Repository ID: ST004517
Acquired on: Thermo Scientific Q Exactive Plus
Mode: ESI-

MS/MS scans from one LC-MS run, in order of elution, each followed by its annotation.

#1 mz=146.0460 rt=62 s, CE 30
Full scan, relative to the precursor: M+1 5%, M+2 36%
(61.9883 | 5)
(85.0295 | 9) [C4H5O2- loss of CH3NO2]
(87.0088 | 6) [C3H3O3- loss of C2H5NO]
(101.0244 | 2)
(102.0559 | 100) [C4H8NO2- loss of CO2]
(102.9488 | 3)
(103.0400 | 4)
(128.0352 | 55) [C5H6NO3- loss of H2O]
(129.0193 | 6) [C5H5O4- loss of NH3]
(129.0381 | 2)
(146.0458 | 37) [C5H8NO4- (precursor)]
glutamic acid, NC(CCC(=O)O)C(=O)O; C5H9NO4, [M-H]-. No standard was run. Class: Carboxylic acids and derivatives. (p = 0.94).
Candidates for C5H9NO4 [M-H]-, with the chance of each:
  glutamic acid, NC(CCC(=O)O)C(=O)O (0.94)
  not listed (0.06)

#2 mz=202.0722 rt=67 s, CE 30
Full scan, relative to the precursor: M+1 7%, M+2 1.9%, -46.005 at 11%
(58.0298 | 8) [C2H4NO- loss of C6H8O4]
(59.0139 | 14) [C2H3O2- loss of C6H9NO3]
(72.0457 | 6) [C3H6NO- loss of C5H6O4]
(73.0292 | 18) [C3H5O2- loss of C5H7NO3]
(74.0254 | 7) [C2H4NO2- loss of C6H8O3]
(83.0138 | 7) [C4H3O2- loss of C4H9NO3]
(84.0453 | 20) [C4H6NO- loss of C4H6O4]
(102.0558 | 8) [C4H8NO2- loss of C4H4O3]
(114.0923 | 8) [C6H12NO- loss of C2O4]
(117.0193 | 34) [C4H5O4- loss of C4H7NO]
(118.0508 | 11) [C4H8NO3- loss of C4H4O2]
(128.0352 | 26) [C5H6NO3- loss of C3H6O2]
(140.0718 | 10) [C7H10NO2- loss of CH2O3]
(156.0668 | 13) [C7H10NO3- loss of CH2O2]
(158.0819 | 12) [C7H12NO3- loss of CO2]
(184.0613 | 18) [C8H10NO4- loss of H2O]
(193.2337 | 6)
(202.0722 | 100) [C8H12NO5- (precursor)]
The ion is C8H12NO5-. Class: Carboxylic acids and derivatives. (p = 0.99)

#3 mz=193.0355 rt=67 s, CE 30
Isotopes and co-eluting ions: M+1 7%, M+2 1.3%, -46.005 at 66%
(59.0139 | 64) [C2H3O2- loss of C4H6O5]
(71.0137 | 84) [C3H3O2- loss of C3H6O5]
(72.9931 | 100) [C2HO3- loss of C4H8O4]
(73.0295 | 26) [C3H5O2- loss of C3H4O5]
(75.0086 | 12) [C2H3O3- loss of C4H6O4]
(85.0293 | 70) [C4H5O2- loss of C2H4O5]
(89.0193 | 10)
(89.0243 | 54) [C3H5O3- loss of C3H4O4]
(101.0242 | 47) [C4H5O3- loss of C2H4O4]
(103.0036 | 29) [C3H3O4- loss of C3H6O3]
(113.0247 | 79) [C5H5O3- loss of CH4O4]
(124.8737 | 11)
(129.0193 | 11) [C5H5O4- loss of CH2O2 + H2O]
(131.0341 | 18) [C5H7O4- loss of CH2O3]
(133.0148 | 17) [C4H5O5- loss of C2H4O2]
(135.0837 | 12)
(193.0353 | 24) [C6H9O7- (precursor)]
The ion is C6H9O7-. Class: Organooxygen compounds. (p = 1.00)

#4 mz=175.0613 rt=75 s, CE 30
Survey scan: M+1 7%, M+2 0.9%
(60.9929 | 1)
(73.0294 | 25) [C3H5O2- loss of C4H6O3]
(85.0295 | 1) [C4H5O2- loss of C3H6O3]
(87.0086 | 2) [C3H3O3- loss of C4H8O2]
(95.0501 | 10) [C6H7O- loss of CH4O4]
(111.0449 | 3) [C6H7O2- loss of CH2O2 + H2O]
(113.0239 | 1)
(113.0608 | 2) [C6H9O2- loss of CH2O3]
(118.9660 | 1)
(121.0289 | 1)
(129.0557 | 4) [C6H9O3- loss of CH2O2]
(132.0658 | 1)
(146.9608 | 2)
(157.0144 | 2)
(157.0503 | 2) [C7H9O4- loss of H2O]
(175.0610 | 100) [C7H11O5- (precursor)]
The ion is C7H11O5-. (p = 1.00)

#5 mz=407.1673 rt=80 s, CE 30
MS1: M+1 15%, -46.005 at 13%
(61.9883 | 5)
(102.0560 | 5) [C4H8NO2-]
(115.0872 | 5) [C5H11N2O-]
(116.0715 | 43) [C5H10NO2-]
(128.0351 | 57) [C5H6NO3-]
(146.0460 | 8) [C5H8NO4-]
(157.1347 | 6) [C8H17N2O-]
(163.0611 | 6) [C6H11O5-]
(175.0253 | 6) [C6H7O6-]
(180.0666 | 20) [C9H10NO3-]
(183.1136 | 7) [C9H15N2O2-]
(201.1248 | 24) [C9H17N2O3-]
(227.1043 | 15) [C10H15N2O4- loss of C6H12O6]
(245.1143 | 58) [C10H17N2O5- loss of C6H10O5]
(287.1273 | 5)
(317.1343 | 50) [C13H21N2O7- loss of C3H6O3]
(389.1611 | 6)
(407.1666 | 100) [C16H27N2O10- (precursor)]
The ion is C16H27N2O10-. Class: Carboxylic acids and derivatives. (p = 0.99)

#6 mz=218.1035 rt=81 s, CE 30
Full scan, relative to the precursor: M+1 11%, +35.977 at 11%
(59.0138 | 4) [C2H3O2- loss of C7H13NO3]
(68.9347 | 9)
(71.0138 | 10) [C3H3O2- loss of C6H13NO3]
(71.0502 | 6) [C4H7O- loss of C5H9NO4]
(88.0403 | 100) [C3H6NO2- loss of C6H10O3]
(96.0090 | 5)
(99.0450 | 4) [C5H7O2- loss of C4H9NO3]
(106.0423 | 3)
(116.0354 | 3)
(124.0405 | 3)
(128.0349 | 4)
(140.0352 | 4)
(146.0822 | 47) [C6H12NO3- loss of C3H4O2]
(155.0224 | 5)
(170.0455 | 6)
(188.1119 | 5)
(200.0565 | 6)
(218.1034 | 33) [C9H16NO5- (precursor)]
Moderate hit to pantothenic acid, CC(C)(CO)C(O)C(=O)NCCC(=O)O; C9H17NO5 as [M-H]-. The formula is firmer than the structure. (Organic oxygen compounds / Organooxygen compounds)

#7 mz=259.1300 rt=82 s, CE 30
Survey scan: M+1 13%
(67.9370 | 20)
(71.0136 | 3)
(82.0298 | 3)
(88.0404 | 8) [C3H6NO2- loss of C8H13NO3]
(127.0508 | 4)
(128.0352 | 32) [C5H6NO3- loss of C6H13NO2]
(130.0873 | 100) [C6H12NO2- loss of C5H7NO3]
(171.1506 | 8) [C9H19N2O- loss of C2O4]
(180.0667 | 7) [C9H10NO3- loss of C2H9NO2]
(180.1031 | 4) [C10H14NO2- loss of CH5NO3]
(187.1088 | 18) [C8H15N2O3- loss of C3H4O2]
(197.1303 | 15) [C10H17N2O2- loss of CH2O3]
(199.0077 | 7)
(199.0609 | 4)
(200.0571 | 6) [C8H10NO5- loss of C3H9N]
(215.1393 | 3)
(241.1201 | 28) [C11H17N2O4- loss of H2O]
(259.1292 | 56) [C11H19N2O5- (precursor)]
The ion is C11H19N2O5-. Class: Carboxylic acids and derivatives. (p = 1.00)

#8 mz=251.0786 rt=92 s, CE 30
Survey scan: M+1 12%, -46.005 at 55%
(85.0295 | 1)
(88.0400 | 2)
(92.9571 | 1)
(96.9678 | 1)
(115.0399 | 3)
(135.0311 | 100) [C5H3N4O- loss of C5H8O3]
(136.0344 | 2)
(161.0468 | 10) [C7H5N4O- loss of C3H6O3]
(251.0785 | 99) [C10H11N4O4- (precursor)]
The ion is C10H11N4O4-. Class: Purine nucleosides. (p = 1.00)

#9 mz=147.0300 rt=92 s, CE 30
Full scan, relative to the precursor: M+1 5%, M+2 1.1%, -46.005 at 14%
(57.0345 | 16) [C3H5O- loss of C2H2O4]
(59.0138 | 7) [C2H3O2- loss of C3H4O3]
(61.9884 | 3)
(71.0502 | 4)
(75.0085 | 7) [C2H3O3- loss of C3H4O2]
(85.0294 | 61) [C4H5O2- loss of CH2O3]
(87.0087 | 100) [C3H3O3- loss of C2H4O2]
(89.0244 | 3)
(101.0242 | 6) [C4H5O3- loss of CH2O2]
(101.0604 | 9)
(102.9490 | 3)
(103.0398 | 11) [C4H7O3- loss of CO2]
(129.0193 | 24) [C5H5O4- loss of H2O]
(147.0298 | 65) [C5H7O5- (precursor)]
The ion is C5H7O5-. (p = 1.00)

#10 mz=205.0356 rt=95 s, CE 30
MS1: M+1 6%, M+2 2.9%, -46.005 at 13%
(72.9930 | 7) [C2HO3- loss of C5H8O4]
(73.0295 | 25) [C3H5O2- loss of C4H4O5]
(85.0294 | 11) [C4H5O2- loss of C3H4O5]
(87.0087 | 28) [C3H3O3- loss of C4H6O4]
(99.0453 | 8) [C5H7O2- loss of C2H2O5]
(101.0242 | 27) [C4H5O3- loss of C3H4O4]
(111.0087 | 100) [C5H3O3- loss of C2H6O4]
(117.0192 | 12) [C4H5O4- loss of C3H4O3]
(125.0242 | 48) [C6H5O3- loss of CH4O4]
(143.0357 | 8) [C6H7O4- loss of CH2O3]
(145.0505 | 10)
(154.9990 | 14)
(157.0620 | 10)
(160.0403 | 52)
(162.0559 | 21)
(173.0094 | 12) [C6H5O6- loss of CH4O]
(187.0612 | 7)
(205.0358 | 13) [C7H9O7- (precursor)]
The ion is C7H9O7-. Class: Carboxylic acids and derivatives. (p = 1.00)

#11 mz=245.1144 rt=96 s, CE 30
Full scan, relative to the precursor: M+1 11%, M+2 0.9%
(82.0298 | 3)
(84.0454 | 1) [C4H6NO- loss of C6H11NO4]
(100.0404 | 2) [C4H6NO2- loss of C6H11NO3]
(116.0716 | 100) [C5H10NO2- loss of C5H7NO3]
(117.0752 | 1)
(127.0509 | 1)
(127.0875 | 2)
(128.0353 | 14) [C5H6NO3- loss of C5H11NO2]
(129.1033 | 1)
(130.0872 | 10)
(140.1079 | 1)
(157.1346 | 11) [C8H17N2O- loss of C2O4]
(166.0872 | 3)
(183.1138 | 21) [C9H15N2O2- loss of CH2O3]
(201.1247 | 5) [C9H17N2O3- loss of CO2]
(227.1037 | 31) [C10H15N2O4- loss of H2O]
(228.1073 | 1)
(245.1143 | 41) [C10H17N2O5- (precursor)]
Formula C10H18N2O5, ion [M-H]-. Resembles Val-Glu (CC(C)C(N)C(=O)NC(CCC(=O)O)C(=O)O) but not peak for peak; possibly an isomer. Compound class: Organic acids and derivatives > Carboxylic acids and derivatives.

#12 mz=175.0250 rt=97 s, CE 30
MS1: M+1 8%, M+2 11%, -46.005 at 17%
(69.0346 | 22) [C4H5O- loss of C2H2O5]
(71.0138 | 5) [C3H3O2- loss of C3H4O4]
(72.9930 | 6)
(73.0292 | 2)
(85.0296 | 3) [C4H5O2- loss of C2H2O4]
(87.0087 | 10)
(87.0451 | 22) [C4H7O2- loss of C2O4]
(97.0292 | 4)
(113.0244 | 19) [C5H5O3- loss of CH2O3]
(113.0609 | 6)
(115.0033 | 2) [C4H3O4- loss of C2H4O2]
(131.0350 | 8) [C5H7O4- loss of CO2]
(132.0660 | 2)
(146.9613 | 5)
(157.0142 | 100) [C6H5O5- loss of H2O]
(157.0507 | 5)
(158.0174 | 3)
(175.0251 | 14) [C6H7O6- (precursor)]
Neutral formula C6H8O6 ([M-H]-); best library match Tricarballylic acid, SMILES O=C(O)CC(CC(=O)O)C(=O)O. Belongs to Organic acids and derivatives > Carboxylic acids and derivatives.

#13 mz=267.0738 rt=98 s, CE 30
(59.0139 | 2)
(65.9995 | 1)
(107.0358 | 1)
(108.0206 | 2)
(126.0308 | 3)
(133.0159 | 6)
(134.0189 | 5)
(135.0312 | 100) [C5H3N4O- loss of C5H8O4]
(150.0421 | 63)
(151.0259 | 2)
(151.0466 | 53)
(176.0578 | 6)
(177.0618 | 8)
(267.0717 | 42) [C10H11N4O5- (precursor)]
The ion is C10H11N4O5-. (p = 1.00)

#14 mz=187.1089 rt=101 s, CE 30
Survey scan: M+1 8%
(54.0360 | 3)
(73.0407 | 21) [C2H5N2O- loss of C6H10O2]
(74.0245 | 4) [C2H4NO2- loss of C6H11NO]
(99.0083 | 4) [C4H3O3- loss of C4H12N2]
(99.0449 | 10) [C5H7O2- loss of C3H8N2O]
(99.9255 | 6)
(125.0241 | 7)
(125.0973 | 3)
(130.0870 | 55) [C6H12NO2- loss of C2H3NO]
(132.0417 | 3)
(143.0350 | 5)
(143.1188 | 55) [C7H15N2O- loss of CO2]
(144.1027 | 9) [C7H14NO2- loss of HNCO]
(187.1088 | 100) [C8H15N2O3- (precursor)]
Ion C8H15N2O3-, likely [M-H]- of C8H16N2O3; structure open. Class: Carboxylic acids and derivatives. (p = 1.00).
Candidates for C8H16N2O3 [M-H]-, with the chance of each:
  Gly-Leu, CC(C)CC(NC(=O)CN)C(=O)O (0.11)
  Gly-Ile, CCC(C)C(NC(=O)CN)C(=O)O (0.09)
  not listed (0.80)

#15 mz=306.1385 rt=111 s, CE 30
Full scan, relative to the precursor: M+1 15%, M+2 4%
(61.9883 | 5)
(86.0245 | 4) [C3H4NO2-]
(147.0234 | 3)
(201.0957 | 3)
(219.1059 | 95) [C10H19O3S- loss of C3H5NO2]
(220.1081 | 4)
(251.1496 | 2)
(274.2549 | 2)
(306.1379 | 100) [C13H24NO5S- (precursor)]
Ion formula probably C13H24NO5S-. (p = 0.58)

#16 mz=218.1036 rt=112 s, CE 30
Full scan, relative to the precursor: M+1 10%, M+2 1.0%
(71.0139 | 9) [C3H3O2- loss of C6H13NO3]
(71.0500 | 5) [C4H7O- loss of C5H9NO4]
(72.0796 | 1)
(88.0403 | 100) [C3H6NO2- loss of C6H10O3]
(99.0446 | 2) [C5H7O2- loss of C4H9NO3]
(116.0716 | 3) [C5H10NO2- loss of C4H6O3]
(146.0822 | 52) [C6H12NO3- loss of C3H4O2]
(165.9091 | 1)
(218.1032 | 37) [C9H16NO5- (precursor)]
[M-H]-, C9H17NO5, O=C(O)CCNC(=O)C(O)C(C)(C)CO, pantothenic acid [level 2]. Class: Organic oxygen compounds / Organooxygen compounds.

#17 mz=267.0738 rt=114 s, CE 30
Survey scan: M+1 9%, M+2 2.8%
(55.9241 | 1)
(60.0477 | 1)
(61.9882 | 1)
(62.0806 | 1)
(62.9686 | 1)
(66.9197 | 1)
(108.0203 | 9) [C4H2N3O- loss of C6H9NO4]
(134.0359 | 2)
(134.8752 | 1)
(135.0313 | 10) [C5H3N4O- loss of C5H8O4]
(150.0179 | 10)
(151.0261 | 73) [C5H3N4O2- loss of C5H8O3]
(177.0415 | 10) [C7H5N4O2- loss of C3H6O3]
(222.9901 | 1)
(238.1423 | 1)
(263.8686 | 2)
(267.0734 | 100) [C10H11N4O5- (precursor)]
Ion C10H11N4O5-, likely [M-H]- of C10H12N4O5; structure open. Class: Purine nucleosides. (p = 0.98).
Candidates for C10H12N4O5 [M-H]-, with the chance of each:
  O=c1[nH]c(=O)c2ncn(C3CC(O)C(CO)O3)c2[nH]1 (0.14)
  xanthosine, O=c1nc(O)c2c(ncn2C2CC(O)C(CO)O2)[nH]1 (0.11)
  O=c1[nH]c2ncn(C3CC(O)C(CO)O3)c(=O)c2[nH]1 (0.04)
  not listed (0.71)

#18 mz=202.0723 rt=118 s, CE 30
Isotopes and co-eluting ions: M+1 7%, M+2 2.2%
(72.0454 | 20) [C3H6NO- loss of C5H6O4]
(73.0296 | 50) [C3H5O2- loss of C5H7NO3]
(78.9352 | 9)
(88.0403 | 17) [C3H6NO2- loss of C5H6O3]
(98.0245 | 33) [C4H4NO2- loss of C4H8O3]
(102.0561 | 78) [C4H8NO2- loss of C4H4O3]
(114.0920 | 36) [C6H12NO- loss of C2O4]
(116.0714 | 13) [C5H10NO2- loss of C3H2O3]
(116.9389 | 12)
(128.0352 | 91) [C5H6NO3- loss of C3H6O2]
(130.0872 | 33) [C6H12NO2- loss of C2O3]
(142.0508 | 17) [C6H8NO3- loss of C2H4O2]
(158.0820 | 47) [C7H12NO3- loss of CO2]
(158.9743 | 23)
(160.0613 | 12) [C6H10NO4- loss of C2H2O]
(174.8652 | 9)
(184.0616 | 39) [C8H10NO4- loss of H2O]
(202.0717 | 100) [C8H12NO5- (precursor)]
The ion is C8H12NO5-. Class: Carboxylic acids and derivatives. (p = 1.00)

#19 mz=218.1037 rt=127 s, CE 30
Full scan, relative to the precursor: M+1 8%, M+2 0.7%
(71.0138 | 11) [C3H3O2- loss of C6H13NO3]
(71.0501 | 7) [C4H7O- loss of C5H9NO4]
(88.0404 | 100) [C3H6NO2- loss of C6H10O3]
(116.0719 | 2) [C5H10NO2- loss of C4H6O3]
(146.0823 | 44) [C6H12NO3- loss of C3H4O2]
(189.7827 | 2)
(203.0023 | 2)
(218.1034 | 37) [C9H16NO5- (precursor)]
Level 2: pantothenic acid | C9H17NO5 | [M-H]- | CC(C)(CO)C(O)C(=O)NCCC(=O)O. Class: Organic oxygen compounds / Organooxygen compounds.

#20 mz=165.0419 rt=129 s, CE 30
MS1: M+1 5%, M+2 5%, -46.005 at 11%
(108.0203 | 10) [C4H2N3O- loss of C2H3NO]
(121.0298 | 4)
(121.0406 | 7)
(121.0653 | 2)
(122.0241 | 2)
(126.0306 | 8) [C4H4N3O2- loss of C2HN]
(136.9064 | 2)
(165.0416 | 100) [C6H5N4O2- (precursor)]
The ion is C6H5N4O2-. Class: Imidazopyrimidines. (p = 1.00)

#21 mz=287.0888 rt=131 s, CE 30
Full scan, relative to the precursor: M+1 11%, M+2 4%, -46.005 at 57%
(68.0591 | 5)
(71.0085 | 5)
(74.0247 | 6) [C2H4NO2-]
(86.8888 | 5)
(119.0348 | 8) [C4H7O4- loss of C7H8N2O3]
(142.0502 | 6) [C6H8NO3- loss of C5H7NO4]
(241.0831 | 100) [C10H13N2O5- loss of CH2O2]
(242.0831 | 5)
The ion is C11H15N2O7-. Class: Pyrimidine nucleosides. (p = 1.00)

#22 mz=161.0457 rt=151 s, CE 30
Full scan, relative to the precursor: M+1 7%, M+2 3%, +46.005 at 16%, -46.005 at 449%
(59.0138 | 18) [C2H3O2- loss of C4H6O3]
(71.0502 | 30) [C4H7O- loss of C2H2O4]
(73.0294 | 35) [C3H5O2- loss of C3H4O3]
(85.0292 | 8) [C4H5O2- loss of C2H4O3]
(89.0244 | 11) [C3H5O3- loss of C3H4O2]
(90.9345 | 7)
(99.0452 | 46) [C5H7O2- loss of CH2O3]
(101.0243 | 100) [C4H5O3- loss of C2H4O2]
(143.0349 | 16) [C6H7O4- loss of H2O]
(161.0457 | 77) [C6H9O5- (precursor)]
The ion is C6H9O5-. (p = 1.00)

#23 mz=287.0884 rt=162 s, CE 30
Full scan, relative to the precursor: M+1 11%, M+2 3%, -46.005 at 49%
(52.0256 | 3)
(61.9884 | 4)
(94.9364 | 4)
(118.9256 | 3)
(125.1504 | 3)
(139.0399 | 8) [C7H7O3- loss of C4H8N2O4]
(147.9360 | 4)
(241.0829 | 100) [C10H13N2O5- loss of CH2O2]
(242.0860 | 5)
The ion is C11H15N2O7-. (p = 0.97)

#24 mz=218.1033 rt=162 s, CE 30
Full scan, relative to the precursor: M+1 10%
(51.0227 | 2)
(71.0137 | 10) [C3H3O2- loss of C6H13NO3]
(71.0501 | 7) [C4H7O- loss of C5H9NO4]
(87.0087 | 6)
(88.0403 | 100) [C3H6NO2- loss of C6H10O3]
(96.0452 | 4)
(116.0714 | 4) [C5H10NO2- loss of C4H6O3]
(125.0237 | 6)
(140.0347 | 6)
(146.0821 | 42) [C6H12NO3- loss of C3H4O2]
(149.0914 | 3)
(168.0517 | 3)
(188.1122 | 8)
(218.1030 | 30) [C9H16NO5- (precursor)]
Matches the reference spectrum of pantothenic acid. Formula C9H17NO5, ion [M-H]-, structure C(C)(C)(CO)C(O)C(=O)NCCC(=O)O. (Organooxygen compounds)

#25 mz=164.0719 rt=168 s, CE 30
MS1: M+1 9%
(72.0090 | 31) [C2H2NO2- loss of C7H8]
(91.0552 | 1)
(121.0406 | 1)
(147.0450 | 100) [C9H7O2- loss of NH3]
(148.0484 | 4)
(164.0716 | 68) [C9H10NO2- (precursor)]
Phenylalanine, NC(Cc1ccccc1)C(=O)O or a close isomer (C9H11NO2, [M-H]-). Class: Carboxylic acids and derivatives. (p = 0.96).
Candidates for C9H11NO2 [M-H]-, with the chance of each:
  Phenylalanine, NC(Cc1ccccc1)C(=O)O (0.48)
  not listed (0.52)

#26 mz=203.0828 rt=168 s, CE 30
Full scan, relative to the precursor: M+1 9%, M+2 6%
(72.0090 | 25) [C2H2NO2- loss of C9H9N]
(74.0248 | 39) [C2H4NO2- glycinate]
(116.0505 | 98) [C8H6N- loss of C3H5NO2]
(121.0066 | 7)
(142.0661 | 22) [C10H8N- loss of CH3NO2]
(159.0928 | 34) [C10H11N2- loss of CO2]
(160.0401 | 15)
(203.0827 | 100) [C11H11N2O2- (precursor)]
C11H12N2O2, seen as [M-H]-. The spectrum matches Tryptophan, NC(Cc1c[nH]c2ccccc12)C(=O)O (MSI level 2). Compound class: Indoles and derivatives.

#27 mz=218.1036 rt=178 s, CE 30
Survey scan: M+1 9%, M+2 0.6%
(59.0138 | 1) [C2H3O2- acetate or sugar cross-ring ion]
(71.0139 | 10) [C3H3O2- loss of C6H13NO3]
(71.0501 | 6) [C4H7O- loss of C5H9NO4]
(88.0403 | 100) [C3H6NO2- loss of C6H10O3]
(89.0435 | 1)
(99.0450 | 2) [C5H7O2- loss of C4H9NO3]
(116.0717 | 1) [C5H10NO2- loss of C4H6O3]
(146.0822 | 51) [C6H12NO3- loss of C3H4O2]
(147.0861 | 1)
(218.1035 | 35) [C9H16NO5- (precursor)]
[M-H]-, C9H17NO5, OC(C(=O)NCCC(=O)O)C(C)(C)CO, pantothenic acid [level 2]. Class: Organic oxygen compounds > Organooxygen compounds.

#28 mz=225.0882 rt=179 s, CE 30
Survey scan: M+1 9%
(61.9882 | 9)
(68.9339 | 12)
(82.0297 | 31) [C4H4NO- loss of C6H9NO3]
(103.9202 | 5)
(104.9278 | 16)
(110.0248 | 5) [C5H4NO2- loss of C5H9NO2]
(112.0402 | 10) [C5H6NO2- loss of C5H7NO2]
(113.0712 | 4) [C5H9N2O- loss of C5H4O3]
(114.0563 | 4) [C5H8NO2- loss of C5H5NO2]
(153.0670 | 9) [C7H9N2O2- loss of C3H4O2]
(165.0671 | 11) [C8H9N2O2- loss of C2H4O2]
(167.0460 | 4) [C7H7N2O3- loss of C3H6O]
(181.0981 | 100) [C9H13N2O2- loss of CO2]
(182.1006 | 6)
(193.1801 | 5)
(225.0880 | 98) [C10H13N2O4- (precursor)]
The ion is C10H13N2O4-. Class: Carboxylic acids and derivatives. (p = 1.00)

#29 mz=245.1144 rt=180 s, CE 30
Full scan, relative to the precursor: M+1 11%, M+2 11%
(70.9778 | 3)
(113.0355 | 12) [C4H5N2O2- loss of C6H12O3]
(126.0425 | 3)
(130.0871 | 100) [C6H12NO2- loss of C4H5NO3]
(131.0913 | 4)
(140.0718 | 4) [C7H10NO2- loss of C3H7NO3]
(140.1079 | 3)
(156.1035 | 4) [C8H14NO2- loss of C2H3NO3]
(156.1311 | 3)
(183.1138 | 11) [C9H15N2O2- loss of CH2O3]
(201.0704 | 7)
(210.0775 | 7) [C10H12NO4- loss of H2O + NH3]
(227.1038 | 35) [C10H15N2O4- loss of H2O]
(228.1072 | 4)
(245.1129 | 4) [C10H17N2O5- (precursor)]
Ion C10H17N2O5-, likely [M-H]- of C10H18N2O5; structure open. Class: Carboxylic acids and derivatives. (p = 0.99).
Candidates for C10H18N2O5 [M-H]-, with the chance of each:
  aspartylleucine, CC(C)CC(NC(=O)C(N)CC(=O)O)C(=O)O (0.16)
  Asp-Ile, CCC(C)C(NC(=O)C(N)CC(=O)O)C(=O)O (0.14)
  not listed (0.70)
